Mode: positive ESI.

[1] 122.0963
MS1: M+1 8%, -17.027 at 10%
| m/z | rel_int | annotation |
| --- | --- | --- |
| 105.0700 | 100 | C8H9+ (loss of NH3) |
| 79.0543 | 13 | C6H7+ (loss of C2H5N) |
| 95.0493 | 12 |  |
| 122.0965 | 10 | precursor |
| 103.0543 | 10 |  |
| 105.0447 | 3 |  |
| 53.0389 | 2 | C4H5+ (loss of C4H7N) |
-> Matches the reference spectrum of Phenethylamine. Formula C8H11N, ion [M+H]+, structure NCCc1ccccc1. Belongs to Benzenoids / Benzene and substituted derivatives. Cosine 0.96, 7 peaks. RT 6.3 min. Energy setting: 53.

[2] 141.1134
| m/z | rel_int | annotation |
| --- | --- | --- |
| 95.0605 | 100 | C5H7N2+ (loss of CH6N2) |
| 100.0758 | 19 |  |
| 68.0497 | 9 | C4H6N+ (loss of C2H7N3) |
| 141.1135 | 9 | precursor |
| 112.0870 | 4 |  |
| 54.0342 | 4 |  |
| 85.0763 | 3 |  |
-> Ion C6H13N4+, likely [M+H]+ of C6H12N4; structure open. Confidence 0.98. RT 9.2 min. Energy setting: 53.
Chance of each structure for C6H12N4 [M+H]+: 0.49 Methenamine, C1N2CN3CN1CN(C2)C3 | 0.12 1,3,5-triazatricyclo[3.3.1.03,7]nonan-7-amine, NC12CN3CN(CN1C3)C2 | 0.04 1,2,3,4,5,6,7,8-octahydropyrazino[2,3-b]pyrazine, C1CNC2=C(N1)NCCN2 | 0.35 something else

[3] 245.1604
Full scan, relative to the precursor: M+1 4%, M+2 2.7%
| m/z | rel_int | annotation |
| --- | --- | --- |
| 245.1610 | 100 | precursor |
| 70.0653 | 54 | C4H8N+ (loss of C6H13N3O3) |
| 71.0605 | 27 | C3H7N2+ (loss of C7H14N2O3) |
| 158.0814 | 13 | C7H12NO3+ (loss of C3H9N3) |
| 116.0709 | 13 | C5H10NO2+ (loss of C5H11N3O) |
| 71.0493 | 10 | C4H7O+ (loss of C6H14N4O2) |
| 72.0809 | 9 | C4H10N+ (loss of C6H11N3O3) |
| 115.0869 | 8 | C5H11N2O+ (loss of C5H10N2O2) |
| 203.1505 | 7 | C8H19N4O2+ (loss of C2H2O) |
| 112.0759 | 5 | C6H10NO+ (loss of C4H11N3O2) |
| 88.0871 | 3 | C3H10N3+ (loss of C7H11NO3) |
| 74.0239 | 3 | C2H4NO2+ (loss of C8H17N3O) |
| 92.0031 | 3 |  |
| 114.0914 | 3 | C6H12NO+ (loss of C4H9N3O2) |
| 128.0234 | 2 |  |
| 81.0715 | 2 |  |
| 69.0532 | 2 |  |
| 60.0447 | 2 | C2H6NO+ (loss of C8H15N3O2) |
-> Ion C10H21N4O3+, likely [M+H]+ of C10H20N4O3; structure open. Class: Carboxylic acids and derivatives. Confidence 0.97. RT 10.2 min. Energy setting: 53.
Chance of each structure for C10H20N4O3 [M+H]+: 0.22 CN=C(NC)NCCCC(NC(C)=O)C(=O)O (in silico) | 0.78 something else

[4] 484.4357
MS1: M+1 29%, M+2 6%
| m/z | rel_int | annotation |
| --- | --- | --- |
| 85.0285 | 100 | C4H5O2+ |
| 484.4362 | 76 | precursor |
| 60.0813 | 9 | C3H10N+ |
| 57.0337 | 7 | C3H5O+ |
| 84.0808 | 7 | C5H10N+ |
| 92.0014 | 7 |  |
| 98.9842 | 4 |  |
| 144.1007 | 3 |  |
| 58.0655 | 3 |  |
| 57.0703 | 3 |  |
| 310.1463 | 2 |  |
| 119.1002 | 2 |  |
-> Ion formula C29H58NO4+; adduct and structure open. Class: Fatty Acyls. Confidence 1.00. RT 5.0 min. Energy setting: 53.

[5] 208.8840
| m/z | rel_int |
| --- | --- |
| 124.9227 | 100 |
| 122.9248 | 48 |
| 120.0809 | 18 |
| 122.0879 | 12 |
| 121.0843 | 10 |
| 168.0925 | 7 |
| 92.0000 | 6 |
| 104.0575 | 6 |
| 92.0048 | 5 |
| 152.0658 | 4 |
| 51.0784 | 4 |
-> No annotation. RT 10.6 min. Energy setting: 53.

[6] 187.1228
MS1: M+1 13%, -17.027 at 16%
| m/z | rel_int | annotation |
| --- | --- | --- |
| 158.0962 | 100 | C11H12N+ (loss of CH3N) |
| 170.0966 | 98 | C12H12N+ (loss of NH3) |
| 143.0735 | 45 | C10H9N+• |
| 154.0658 | 16 |  |
| 144.0813 | 15 | C10H10N+ (loss of C2H5N) |
| 70.0655 | 13 | C4H8N+ (loss of C8H7N) |
| 155.0733 | 12 | C11H9N+• |
| 187.1234 | 11 | precursor |
| 56.8919 | 9 |  |
-> Ion C12H15N2+, likely [M+H]+ of C12H14N2; structure open. Confidence 0.99. RT 7.1 min. Energy setting: 53.
Chance of each structure for C12H14N2 [M+H]+: 0.25 Tetrahydroharman, CC1NCCc2c1[nH]c1ccccc21 | 0.75 something else

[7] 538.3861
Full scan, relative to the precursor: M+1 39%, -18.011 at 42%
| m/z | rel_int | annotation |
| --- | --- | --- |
| 86.0965 | 100 | C5H12N+ |
| 538.3796 | 97 |  |
| 104.1071 | 86 | C5H14NO+ |
| 98.9842 | 61 | H4O4P+ |
| 71.0731 | 55 |  |
| 124.9999 | 53 | C2H6O4P+ |
| 184.0735 | 47 | C5H15NO4P+ |
| 60.0812 | 43 | C3H10N+ |
| 56.0498 | 18 | C3H6N+ |
| 58.0654 | 10 | C3H8N+ |
| 57.0702 | 5 | C4H9+ |
| 96.9959 | 5 |  |
| 405.9531 | 5 |  |
| 78.0122 | 4 |  |
| 50.0756 | 4 |  |
-> lysophosphatidylcholine; LPC 19:0; C27H56NO7P; [M+H]+. RT 9.1 min. Energy setting: 53.

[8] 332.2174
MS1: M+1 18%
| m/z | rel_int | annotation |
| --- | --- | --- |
| 86.0965 | 100 | C5H12N+ |
| 201.1236 | 97 | C9H17N2O3+ (loss of C6H13NO2) |
| 173.1286 | 81 | C8H17N2O2+ (loss of C7H13NO3) |
| 60.0447 | 46 | C2H6NO+ |
| 72.0809 | 28 | C4H10N+ |
| 128.1073 | 17 | C7H14NO+ |
| 74.0600 | 14 | C3H8NO+ |
| 87.0553 | 13 | C3H7N2O+ |
| 332.2176 | 12 | precursor |
| 69.0700 | 12 | C5H9+ |
| 55.0546 | 11 | C4H7+ |
| 56.0498 | 11 | C3H6N+ |
| 101.0711 | 8 | C4H9N2O+ |
| 132.1021 | 6 | C6H14NO2+ |
| 70.0654 | 5 | C4H8N+ |
| 110.0970 | 4 | C7H12N+ |
| 84.0448 | 4 |  |
| 57.0577 | 3 |  |
-> Ion C15H30N3O5+, likely [M+H]+ of C15H29N3O5; structure open. Class: Carboxylic acids and derivatives. Confidence 0.94. RT 8.5 min. Energy setting: 53.

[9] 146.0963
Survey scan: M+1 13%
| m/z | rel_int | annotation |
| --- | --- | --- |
| 105.0700 | 100 | C8H9+ (loss of C2H3N) |
| 95.0492 | 19 |  |
| 79.0543 | 18 | C6H7+ (loss of C4H5N) |
| 103.0543 | 14 | C8H7+ (loss of C2H5N) |
| 105.0451 | 7 |  |
| 53.0390 | 4 |  |
| 77.0385 | 4 |  |
| 62.9294 | 3 |  |
| 87.0442 | 3 |  |
| 92.0001 | 3 |  |
| 86.0964 | 3 |  |
| 51.0233 | 2 |  |
-> Ion formula C10H12N+; adduct and structure open. Confidence 0.99. RT 6.4 min. Energy setting: 53.

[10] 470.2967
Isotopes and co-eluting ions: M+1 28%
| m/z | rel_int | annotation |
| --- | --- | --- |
| 70.0653 | 100 | C4H8N+ |
| 470.2978 | 59 | precursor |
| 84.0445 | 45 | C4H6NO+ |
| 86.0965 | 35 | C5H12N+ |
| 83.0604 | 22 | C4H7N2+ |
| 229.1548 | 21 | C11H21N2O3+ |
| 355.2337 | 12 | C17H31N4O4+ (loss of C5H9NO2) |
| 196.1447 | 11 | C10H18N3O+ |
| 116.0707 | 10 | C5H10NO2+ |
| 129.0659 | 9 | C5H9N2O2+ |
| 197.1287 | 9 | C10H17N2O2+ |
| 56.0499 | 9 | C3H6N+ |
| 152.1069 | 5 | C9H14NO+ |
| 214.1551 | 5 | C10H20N3O2+ |
| 101.0709 | 4 | C4H9N2O+ |
| 141.0661 | 4 | C6H9N2O2+ |
| 169.1342 | 4 |  |
| 96.0445 | 4 |  |
-> Ion C22H40N5O6+, likely [M+H]+ of C22H39N5O6; structure open. Confidence 0.99. RT 8.7 min. Energy setting: 53.
Chance of each structure for C22H39N5O6 [M+H]+: 0.23 Gln-Leu-Leu-Pro, CC(C)CC(NC(=O)C(N)CCC(N)=O)C(=O)NC(CC(C)C)C(=O)N1CCCC1C(=O)O | 0.77 something else

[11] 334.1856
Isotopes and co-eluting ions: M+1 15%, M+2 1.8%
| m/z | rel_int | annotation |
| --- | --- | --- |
| 85.0285 | 100 | C4H5O2+ |
| 334.1860 | 98 | precursor |
| 109.0650 | 24 | C7H9O+ |
| 81.0699 | 20 | C6H9+ |
| 137.0598 | 20 | C8H9O2+ (loss of C7H19NO5) |
| 60.0811 | 12 | C3H10N+ |
| 79.0543 | 11 | C6H7+ |
| 67.0545 | 11 | C5H7+ |
| 57.0339 | 7 | C3H5O+ |
| 84.0808 | 4 | C5H10N+ |
| 144.1019 | 4 |  |
| 91.0544 | 4 |  |
| 58.0654 | 3 |  |
| 85.0646 | 2 |  |
| 65.0388 | 2 |  |
| 127.0760 | 2 |  |
| 53.0391 | 2 |  |
| 113.0600 | 2 |  |
-> Ion formula C15H28NO7+; adduct and structure open. Class: Fatty Acyls. Confidence 1.00. RT 9.6 min. Energy setting: 53.

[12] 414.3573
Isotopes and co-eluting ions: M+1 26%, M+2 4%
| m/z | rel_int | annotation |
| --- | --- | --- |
| 85.0285 | 100 | C4H5O2+ |
| 414.3601 | 64 | precursor |
| 60.0811 | 10 | C3H10N+ |
| 95.0856 | 6 | C7H11+ |
| 67.0544 | 5 | C5H7+ |
| 81.0699 | 5 | C6H9+ |
| 57.0339 | 5 | C3H5O+ |
| 84.0809 | 4 | C5H10N+ |
| 57.0703 | 3 |  |
| 69.0700 | 3 |  |
| 55.0547 | 2 |  |
| 144.1018 | 2 |  |
-> [M+H]+ of CAR 17:0, C24H47NO4 (rule-based lipid annotation). RT 5.2 min. Energy setting: 53.

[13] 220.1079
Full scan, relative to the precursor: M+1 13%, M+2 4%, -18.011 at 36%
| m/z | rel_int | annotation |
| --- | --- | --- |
| 202.0977 | 100 | C11H12N3O+ (loss of H2O) |
| 95.0605 | 60 | C5H7N2+ (loss of C6H7NO2) |
| 174.1028 | 36 | C10H12N3+ (loss of CH2O2) |
| 68.0497 | 27 | C4H6N+ (loss of C7H8N2O2) |
| 80.0495 | 11 | C5H6N+ (loss of C6H8N2O2) |
| 147.0916 | 8 | C9H11N2+ (loss of C2H3NO2) |
| 107.0605 | 8 | C6H7N2+ (loss of C5H7NO2) |
| 132.0684 | 8 |  |
| 81.0448 | 7 | C4H5N2+ (loss of C7H9NO2) |
| 87.0329 | 6 |  |
| 85.0284 | 6 | C4H5O2+ (loss of C7H9N3) |
| 108.0444 | 5 | C6H6NO+ (loss of C5H8N2O) |
| 130.0651 | 4 | C9H8N+ (loss of C2H6N2O2) |
| 94.0655 | 4 | C6H8N+ (loss of C5H6N2O2) |
| 157.0765 | 4 | C10H9N2+ (loss of CH5NO2) |
| 159.0793 | 4 |  |
| 131.0602 | 3 |  |
| 158.0718 | 3 |  |
-> Ion C11H14N3O2+, likely [M+H]+ of C11H13N3O2; structure open. Confidence 1.00. RT 7.2 min. Energy setting: 53.
Chance of each structure for C11H13N3O2 [M+H]+: 0.15 O=Cc1ccc(CO)n1CCc1c[nH]cn1 (in silico) | 0.03 2-(1H-imidazol-5-yl)-4-(1H-pyrrol-3-yl)butanoic acid, O=C(O)C(CCc1cc[nH]c1)c1cnc[nH]1 | 0.82 something else

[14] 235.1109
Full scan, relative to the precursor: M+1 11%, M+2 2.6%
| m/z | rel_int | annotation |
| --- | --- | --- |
| 164.0740 | 100 | C6H14NO2S+ (loss of C3H5NO) |
| 61.0110 | 58 | C2H5S+ (loss of C7H14N2O3) |
| 104.0529 | 55 | C4H10NS+ (loss of C5H9NO3) |
| 56.0499 | 45 | C3H6N+ (loss of C6H13NO3S) |
| 147.0478 | 25 | C6H11O2S+ (loss of C3H8N2O) |
| 127.0869 | 12 | C6H11N2O+ (loss of C3H8O2S) |
| 116.0708 | 12 | C5H10NO2+ (loss of C4H9NOS) |
| 175.0903 | 11 | C7H15N2OS+ (loss of C2H4O2) |
| 92.0041 | 11 |  |
| 235.1107 | 9 | precursor |
| 144.0660 | 8 | C6H10NO3+ (loss of C3H9NS) |
| 187.1078 | 6 | C8H15N2O3+ (loss of CH4S) |
| 149.1764 | 6 |  |
| 89.9298 | 5 |  |
| 128.0825 | 5 |  |
-> Ion C9H19N2O3S+, likely [M+H]+ of C9H18N2O3S; structure open. Class: Carboxylic acids and derivatives. Confidence 0.99. RT 7.3 min. Energy setting: 53.
Chance of each structure for C9H18N2O3S [M+H]+: 0.20 COC(=O)C(CCSC)NC(=O)C(C)N (in silico) | 0.80 something else

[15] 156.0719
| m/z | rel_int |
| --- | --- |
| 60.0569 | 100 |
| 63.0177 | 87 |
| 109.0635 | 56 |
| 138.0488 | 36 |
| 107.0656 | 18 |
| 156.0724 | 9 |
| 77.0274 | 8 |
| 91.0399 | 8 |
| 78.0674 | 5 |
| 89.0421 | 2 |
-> No annotation. RT 9.1 min. Energy setting: 53.

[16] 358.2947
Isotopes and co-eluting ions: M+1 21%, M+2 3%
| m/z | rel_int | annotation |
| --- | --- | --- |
| 85.0285 | 100 | C4H5O2+ |
| 358.2952 | 66 | precursor |
| 60.0811 | 9 | C3H10N+ |
| 57.0338 | 6 | C3H5O+ |
| 84.0810 | 3 |  |
| 57.0702 | 3 |  |
-> Level 3: CAR 13:0 | C20H39NO4 | [M+H]+. Branching and the place of the chain on the backbone are not determined. RT 5.4 min. Energy setting: 53.

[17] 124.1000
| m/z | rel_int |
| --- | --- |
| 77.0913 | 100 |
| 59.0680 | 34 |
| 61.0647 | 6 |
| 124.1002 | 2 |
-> No confident match or formula. RT 9.5 min. Energy setting: 53.

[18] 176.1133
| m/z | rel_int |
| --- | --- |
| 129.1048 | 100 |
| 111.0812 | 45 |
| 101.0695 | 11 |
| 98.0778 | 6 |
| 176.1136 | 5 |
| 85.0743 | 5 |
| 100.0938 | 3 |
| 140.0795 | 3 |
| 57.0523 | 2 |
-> Unassigned. RT 10.6 min. Energy setting: 53.

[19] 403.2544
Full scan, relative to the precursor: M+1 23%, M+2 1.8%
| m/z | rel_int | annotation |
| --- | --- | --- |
| 86.0965 | 100 | C5H12N+ |
| 403.2552 | 33 | precursor |
| 74.0601 | 30 | C3H8NO+ |
| 286.1761 | 18 | C13H24N3O4+ (loss of C5H11NO2) |
| 56.0499 | 16 | C3H6N+ |
| 69.0700 | 15 | C5H9+ |
| 145.0973 | 15 | C6H13N2O2+ |
| 72.0809 | 13 | C4H10N+ |
| 231.1704 | 12 | C11H23N2O3+ (loss of C7H12N2O3) |
| 70.0653 | 11 | C4H8N+ |
| 385.2446 | 7 | C18H33N4O5+ (loss of H2O) |
| 101.0710 | 7 | C4H9N2O+ |
| 272.1599 | 7 | C12H22N3O4+ (loss of C6H13NO2) |
| 233.1494 | 6 | C10H21N2O4+ (loss of C8H14N2O2) |
| 143.1180 | 5 | C7H15N2O+ |
| 173.0918 | 5 | C7H13N2O3+ |
| 284.1967 | 5 | C14H26N3O3+ (loss of C4H9NO3) |
| 55.0546 | 4 | C4H7+ |
-> Ion C18H35N4O6+, likely [M+H]+ of C18H34N4O6; structure open. Confidence 0.92. RT 8.7 min. Energy setting: 53.
Chance of each structure for C18H34N4O6 [M+H]+: 0.15 CCC(C)C(NC(=O)C(C)NC(=O)C(N)C(C)O)C(=O)NC(C(=O)O)C(C)C (in silico) | 0.85 something else

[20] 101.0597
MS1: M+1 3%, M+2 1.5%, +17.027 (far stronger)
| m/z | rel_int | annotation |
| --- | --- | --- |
| 55.0546 | 100 | C4H7+ (loss of CH2O2) |
| 60.0447 | 91 |  |
| 60.0811 | 48 |  |
| 101.0598 | 38 | precursor |
| 59.0496 | 30 | C3H7O+ (loss of C2H2O) |
| 83.0493 | 18 | C5H7O+ (loss of H2O) |
| 58.0288 | 4 |  |
| 81.0182 | 4 |  |
| 59.0469 | 4 |  |
| 63.0610 | 4 |  |
| 92.0022 | 4 |  |
-> Ion C5H9O2+, likely [M+H]+ of C5H8O2; structure open. Confidence 0.98. RT 9.6 min. Energy setting: 53.
Chance of each structure for C5H8O2 [M+H]+: 0.38 5-valerolactone, O=C1CCCCO1 | 0.12 4-pentenoic acid, C=CCCC(=O)O | 0.07 Gamma-Valerolactone, CC1CCC(=O)O1 | 0.43 something else

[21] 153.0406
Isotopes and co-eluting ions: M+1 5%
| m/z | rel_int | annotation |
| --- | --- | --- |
| 113.0345 | 100 | C4H5N2O2+ (loss of CN2) |
| 111.0387 | 84 |  |
| 92.0024 | 42 |  |
| 55.0296 | 31 | C2H3N2+ (loss of C3H2N2O2) |
| 81.0086 | 28 | C3HN2O+ (loss of C2H4N2O) |
| 96.0081 | 28 | C4H2NO2+ (loss of CH3N3) |
| 82.0119 | 20 |  |
| 110.0352 | 20 | C4H4N3O+ (loss of HNCO) |
| 111.0322 | 19 |  |
| 70.0289 | 18 | C3H4NO+ (loss of C2HN3O) |
| 56.0329 | 17 |  |
| 97.0347 | 11 |  |
| 56.0267 | 10 |  |
| 59.0502 | 8 |  |
-> Ion formula C5H5N4O2+; adduct and structure open. Confidence 0.98. RT 5.1 min. Energy setting: 53.

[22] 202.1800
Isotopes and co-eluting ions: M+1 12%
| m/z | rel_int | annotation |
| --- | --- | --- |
| 202.1803 | 100 | precursor |
| 102.0914 | 69 | C5H12NO+ (loss of C6H12O) |
| 62.0603 | 26 | C2H8NO+ (loss of C9H16O) |
| 84.0809 | 20 | C5H10N+ tetrahydropyridinium (piperidine type) |
| 85.0649 | 11 | C5H9O+ (loss of C6H15NO) |
| 58.0654 | 7 | C3H8N+ (loss of C8H16O2) |
| 57.0702 | 6 | C4H9+ (loss of C7H15NO2) |
| 92.0024 | 5 |  |
| 81.0701 | 4 | C6H9+ (loss of C5H15NO2) |
| 123.1170 | 3 | C9H15+ (loss of C2H9NO2) |
| 67.0543 | 3 | C5H7+ (loss of C6H17NO2) |
| 55.0545 | 2 | C4H7+ (loss of C7H17NO2) |
| 59.0494 | 2 | C3H7O+ (loss of C8H17NO) |
-> [M+H]+, C11H23NO2, CC1(C)CC(O)CC(C)(C)N1CCO, 4-Hydroxy-1-(2-hydroxyethyl)-2,2,6,6-tetramethylpiperidine [level 2] A positional isomer or stereoisomer could give the same spectrum. RT 8.0 min. Energy setting: 53.

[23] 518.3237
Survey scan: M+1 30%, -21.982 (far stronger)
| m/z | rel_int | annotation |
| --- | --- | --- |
| 518.3250 | 100 | precursor |
| 86.0965 | 77 | C5H12N+ |
| 104.1070 | 56 | C5H14NO+ |
| 98.9843 | 44 | H4O4P+ |
| 71.0731 | 44 |  |
| 184.0735 | 43 | C5H15NO4P+ |
| 124.9999 | 39 | C2H6O4P+ |
| 60.0811 | 31 | C3H10N+ |
| 56.0499 | 13 | C3H6N+ |
| 58.0655 | 7 | C3H8N+ |
| 67.0546 | 5 | C5H7+ |
| 70.0653 | 4 | C4H8N+ |
| 79.0542 | 4 | C6H7+ |
| 91.0544 | 4 | C7H7+ |
| 81.0698 | 3 | C6H9+ |
| 95.0492 | 3 |  |
| 93.0700 | 3 |  |
| 500.3143 | 3 |  |
-> Ion formula C26H49NO7P+; adduct and structure open. Class: Glycerophospholipids. Confidence 0.99. RT 9.1 min. Energy setting: 53.

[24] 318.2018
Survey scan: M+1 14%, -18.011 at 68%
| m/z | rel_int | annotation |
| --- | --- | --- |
| 72.0809 | 100 | C4H10N+ |
| 86.0965 | 69 | C5H12N+ |
| 60.0447 | 60 | C2H6NO+ |
| 201.1236 | 54 | C9H17N2O3+ (loss of C5H11NO2) |
| 159.1130 | 53 | C7H15N2O2+ (loss of C7H13NO3) |
| 173.1285 | 52 | C8H17N2O2+ (loss of C6H11NO3) |
| 187.1078 | 51 | C8H15N2O3+ (loss of C6H13NO2) |
| 55.0547 | 27 | C4H7+ |
| 87.0555 | 18 | C3H7N2O+ |
| 114.0915 | 16 | C6H12NO+ |
| 128.1072 | 14 | C7H14NO+ (loss of C7H14N2O4) |
| 318.2018 | 11 | precursor |
| 69.0700 | 9 | C5H9+ |
| 74.0600 | 8 | C3H8NO+ |
| 70.0652 | 8 | C4H8N+ |
| 56.0498 | 8 | C3H6N+ |
| 57.0576 | 7 |  |
| 92.0042 | 5 |  |
-> Ion C14H28N3O5+, likely [M+H]+ of C14H27N3O5; structure open. Class: Carboxylic acids and derivatives. Confidence 0.96. RT 8.7 min. Energy setting: 53.
Chance of each structure for C14H27N3O5 [M+H]+: 0.12 Ser-Val-Leu, CC(C)CC(NC(=O)C(NC(=O)C(N)CO)C(C)C)C(=O)O | 0.06 Ser-Leu-Val, CC(C)CC(NC(=O)C(N)CO)C(=O)NC(C(=O)O)C(C)C | 0.04 Ser-Val-Ile, CCC(C)C(NC(=O)C(NC(=O)C(N)CO)C(C)C)C(=O)O | 0.78 something else

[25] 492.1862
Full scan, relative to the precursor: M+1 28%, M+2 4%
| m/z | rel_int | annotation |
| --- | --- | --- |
| 107.0493 | 100 | C7H7O+ |
| 299.1281 | 86 | C18H19O4+ (loss of C6H11NO6) |
| 133.0650 | 76 | C9H9O+ |
| 95.0492 | 25 | C6H7O+ |
| 79.0543 | 21 | C6H7+ |
| 105.0702 | 20 | C8H9+ |
| 145.0651 | 16 | C10H9O+ |
| 92.0046 | 13 |  |
| 115.0544 | 11 | C9H7+ |
| 103.0543 | 9 | C8H7+ |
| 105.0449 | 8 |  |
| 245.0954 | 6 | C18H13O+ |
| 91.9988 | 6 |  |
| 475.1603 | 5 | C24H27O10+ (loss of NH3) |
| 492.1846 | 5 | precursor |
| 248.0832 | 5 |  |
| 91.0543 | 4 | C7H7+ |
| 53.0390 | 4 | C4H5+ |
-> Ion formula C24H30NO10+; adduct and structure open. Class: Lignan glycosides. Confidence 0.95. RT 5.8 min. Energy setting: 53.

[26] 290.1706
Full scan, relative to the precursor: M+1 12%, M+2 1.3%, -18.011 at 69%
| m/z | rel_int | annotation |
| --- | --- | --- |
| 86.0965 | 100 | C5H12N+ |
| 60.0447 | 72 | C2H6NO+ |
| 159.0766 | 49 | C6H11N2O3+ (loss of C6H13NO2) |
| 131.0818 | 43 | C5H11N2O2+ (loss of C7H13NO3) |
| 173.1283 | 41 | C8H17N2O2+ (loss of C4H7NO3) |
| 74.0602 | 41 | C3H8NO+ |
| 132.1023 | 36 | C6H14NO2+ (loss of C6H10N2O3) |
| 201.1235 | 29 | C9H17N2O3+ (loss of C3H7NO2) |
| 56.0498 | 22 | C3H6N+ |
| 290.1707 | 20 | precursor |
| 87.0554 | 16 | C3H7N2O+ |
| 128.1067 | 11 | C7H14NO+ (loss of C5H10N2O4) |
| 69.0702 | 10 | C5H9+ |
| 189.1239 | 10 | C8H17N2O3+ (loss of C4H7NO2) |
| 143.1183 | 8 | C7H15N2O+ (loss of C5H9NO4) |
| 58.0654 | 7 |  |
| 92.0033 | 5 |  |
| 86.0598 | 5 |  |
-> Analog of Ser-Ile (CCC(C)C(NC(=O)C(N)CO)C(=O)O); mass difference +71.0371, +C3H5NO. Ion C12H24N3O5+, neutral C12H23N3O5. Treat the relationship as a lead only. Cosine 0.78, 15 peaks. RT 9.8 min. Energy setting: 53.

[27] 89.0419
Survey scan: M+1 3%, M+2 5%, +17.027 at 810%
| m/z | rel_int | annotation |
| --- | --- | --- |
| 61.0110 | 100 | C2H5S+ (loss of C2H4) |
| 89.0420 | 70 | precursor |
| 53.0025 | 4 |  |
-> Ion formula C4H9S+; adduct and structure open. Confidence 0.98. RT 7.3 min. Energy setting: 53.

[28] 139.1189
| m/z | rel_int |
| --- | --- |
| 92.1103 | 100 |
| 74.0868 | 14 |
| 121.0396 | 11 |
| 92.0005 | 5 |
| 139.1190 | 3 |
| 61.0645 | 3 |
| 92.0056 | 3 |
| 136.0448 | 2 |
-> No annotation. RT 9.7 min. Energy setting: 53.

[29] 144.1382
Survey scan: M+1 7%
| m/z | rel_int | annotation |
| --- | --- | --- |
| 72.0809 | 100 | C4H10N+ (loss of C4H8O) |
| 144.1385 | 76 | precursor |
| 55.0546 | 10 | C4H7+ (loss of C4H11NO) |
| 73.0648 | 9 | C4H9O+ (loss of C4H9N) |
| 62.9292 | 5 |  |
| 121.9662 | 4 |  |
| 92.0027 | 3 |  |
-> Ion C8H18NO+, likely [M+H]+ of C8H17NO; structure open. Confidence 0.72. RT 6.2 min. Energy setting: 53.

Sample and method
Instrument: Thermo Q Exactive Orbitrap
Study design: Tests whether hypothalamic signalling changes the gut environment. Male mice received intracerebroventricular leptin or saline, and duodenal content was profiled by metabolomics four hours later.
Run type: pooled QC
Sample metadata: chromatography: HILIC; Merck SeQuant ZIC-HILIC (150 x 2.1 mm, 5 µm); material: Duodenum; sample source: Quality Control
Dataset: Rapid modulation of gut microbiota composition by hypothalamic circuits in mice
